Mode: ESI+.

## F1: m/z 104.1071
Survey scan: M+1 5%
strong (>30%): 104.1071 [precursor]
medium (5-30%): 60.0811 [C3H10N+ protonated trimethylamine]
weak (<5%): 58.0655 [C3H8N+ dimethyliminium] 59.0732 62.9293
Interpretation: [M]+ of C5H14NO: Choline, C[N+](C)(C)CCO. Likely class: Organonitrogen compounds. RT 5.2 min. Energy setting: 30.
Ranked candidates for C5H14NO [M]+: Choline, C[N+](C)(C)CCO, p=0.93 | something else, p=0.07

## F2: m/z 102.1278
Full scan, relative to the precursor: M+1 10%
strong (>30%): 102.1278 [precursor]
medium (5-30%): 58.0655 [C3H8N+] 74.0965 [C4H12N+]
weak (<5%): 56.0499 72.0809 [C4H10N+] 85.0286
Interpretation: Ion C6H16N+, likely [M+H]+ of C6H15N; structure open. Likely class: Organonitrogen compounds. RT 5.3 min. Energy setting: 30.
Ranked candidates for C6H15N [M+H]+: Triethylamine, CCN(CC)CC, p=0.45 | something else, p=0.55

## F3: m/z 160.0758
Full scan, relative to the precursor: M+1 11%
strong (>30%): 117.0574 [C8H7N+•] 145.0523 [C9H7NO+•] 160.0758 [precursor]
medium (5-30%): 128.0495 [C9H6N+] 129.0572 146.0601 [C9H8NO+]
weak (<5%): 115.0542 132.0807
Interpretation: Ion formula C10H10NO+; adduct and structure open. Possibly formed in the source. RT 5.3 min. Energy setting: 30.

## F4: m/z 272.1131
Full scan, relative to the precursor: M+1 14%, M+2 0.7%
strong (>30%): 110.0601 [C6H8NO+]
medium (5-30%): 85.0285 [C4H5O2+] 272.1133 [precursor]
weak (<5%): 97.0285 127.0392 145.0496
Interpretation: Ion formula C12H18NO6+; adduct and structure open. RT 5.3 min. Energy setting: 30.

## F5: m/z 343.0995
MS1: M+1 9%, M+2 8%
strong (>30%): 141.9992 [C2H8NO2S2+] 213.0364 [C5H13N2O3S2+]
medium (5-30%): 123.9890 [C2H6NOS2+] 184.0098 [C4H10NO3S2+] 325.0889 [C11H21N2O5S2+]
weak (<5%): 165.9988 196.0101 [C5H10NO3S2+] 223.0206 [C6H11N2O3S2+]
Interpretation: Ion C11H23N2O6S2+, likely [M+H]+ of C11H22N2O6S2; structure open. Likely class: Carboxylic acids and derivatives. RT 5.3 min. Energy setting: 30.
Ranked candidates for C11H22N2O6S2 [M+H]+: CC(C)(CO)C(O)C(=O)NCCC(=O)NCCS(=O)(O)=S (in silico), p=0.22 | something else, p=0.78

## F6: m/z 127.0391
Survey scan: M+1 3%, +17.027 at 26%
strong (>30%): 127.0391 [precursor]
weak (<5%): 53.0390 [C4H5+] 69.0337 [C4H5O+] 71.0494 [C4H7O+] 81.0337 [C5H5O+] 109.0286 [C6H5O2+]
Interpretation: Ion formula C6H7O3+; adduct and structure open. Likely class: Pyrans. RT 5.3 min. Energy setting: 30.

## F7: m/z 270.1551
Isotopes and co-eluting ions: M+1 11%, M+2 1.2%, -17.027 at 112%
strong (>30%): 73.0649 [C4H9O+] 85.0286 [C4H5O2+] 127.0392 [C6H7O3+] 145.0497 [C6H9O4+]
medium (5-30%): 55.0545 [C4H7+] 61.0286 [C2H5O2+] 91.0391 [C3H7O3+] 97.0286 [C5H5O2+] 99.0439 [C5H7O2+] 109.0283 [C6H5O2+] 163.0604 178.0580 253.1283 [C10H21O7+]
weak (<5%): 69.0336 [C4H5O+] 73.0283 177.0545
Interpretation: Ion C10H24NO7+, likely [M+NH4]+ of C10H20O7; structure open. RT 5.3 min. Energy setting: 30.
Ranked candidates for C10H20O7 [M+NH4]+: 2,3-Butanediol glucoside, CC(O)C(C)OC1OC(CO)C(O)C(O)C1O, p=0.08 | 2-(3-hydroxybutoxy)-6-(hydroxymethyl)oxane-3,4,5-triol, CC(O)CCOC1OC(CO)C(O)C(O)C1O, p=0.05 | something else, p=0.87

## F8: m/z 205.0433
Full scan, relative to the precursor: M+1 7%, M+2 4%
strong (>30%): 147.0554 [C8H7N2O+] 205.0432 [precursor]
medium (5-30%): 130.0653 [C9H8N+] 132.0447 [C8H6NO+] 143.0605 [C9H7N2+] 148.0217 [C8H6NS+] 160.0217 [C9H6NS+] 187.0327 [C10H7N2S+] 188.0403 [C10H8N2S+•]
weak (<5%): 116.0492 117.0572 128.0497 144.0685 [C9H8N2+•] 146.0603 [C9H8NO+] 155.0607 173.0296 175.0455 177.0483 [C9H9N2S+]
Interpretation: Ion formula C10H9N2OS+; adduct and structure open. RT 5.3 min. Energy setting: 30.

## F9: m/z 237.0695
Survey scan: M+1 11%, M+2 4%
strong (>30%): 130.0652 [C9H8N+]
medium (5-30%): 117.0574 [C8H7N+•] 144.0683 147.0556 [C8H7N2O+] 160.0758 [C10H10NO+] 162.0373 [C9H8NS+] 189.0482 [C10H9N2S+] 206.0510 [C10H10N2OS+•]
weak (<5%): 132.0444 147.0680 155.0605 156.0680 205.0430 237.0688 [precursor]
Interpretation: Ion formula C11H13N2O2S+; adduct and structure open. Likely class: Indoles and derivatives. RT 5.3 min. Energy setting: 30.

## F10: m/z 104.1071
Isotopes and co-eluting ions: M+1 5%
strong (>30%): 104.1071 [precursor]
medium (5-30%): 60.0811 [C3H10N+]
weak (<5%): 58.0655 [C3H8N+] 62.9293
Interpretation: Ion formula C5H14NO+; adduct and structure open. Likely class: Organonitrogen compounds. Possibly formed in the source. RT 5.3 min. Energy setting: 30.

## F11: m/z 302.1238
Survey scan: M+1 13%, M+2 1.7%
strong (>30%): 70.0653 [C4H8N+] 112.0758 [C6H10NO+] 140.0707 [C7H10NO2+] 158.0813 [C7H12NO3+]
medium (5-30%): 69.0336 [C4H5O+] 127.0391 [C6H7O3+] 302.1229 [precursor]
weak (<5%): 85.0285 116.0706 284.1125
Interpretation: Ion formula C13H20NO7+; adduct and structure open. RT 5.3 min. Energy setting: 30.

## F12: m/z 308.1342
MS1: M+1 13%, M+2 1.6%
strong (>30%): 111.0441 [C6H7O2+]
medium (5-30%): 81.0336 [C5H5O+] 83.0492 [C5H7O+] 85.0285 [C4H5O2+] 192.0770
weak (<5%): 95.0491 109.0286 127.0392 145.0497 255.0866 [C12H15O6+] 308.1321 [precursor]
Interpretation: Ion formula C12H22NO8+; adduct and structure open. Likely class: Organooxygen compounds. RT 5.3 min. Energy setting: 30.

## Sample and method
Source: Arabidopsis thaliana
Mass spectrometer: Thermo Q Exactive HF hybrid Orbitrap
This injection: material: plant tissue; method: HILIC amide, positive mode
Dataset: Arabidopsis Nit1 knockout metabolomics
Repository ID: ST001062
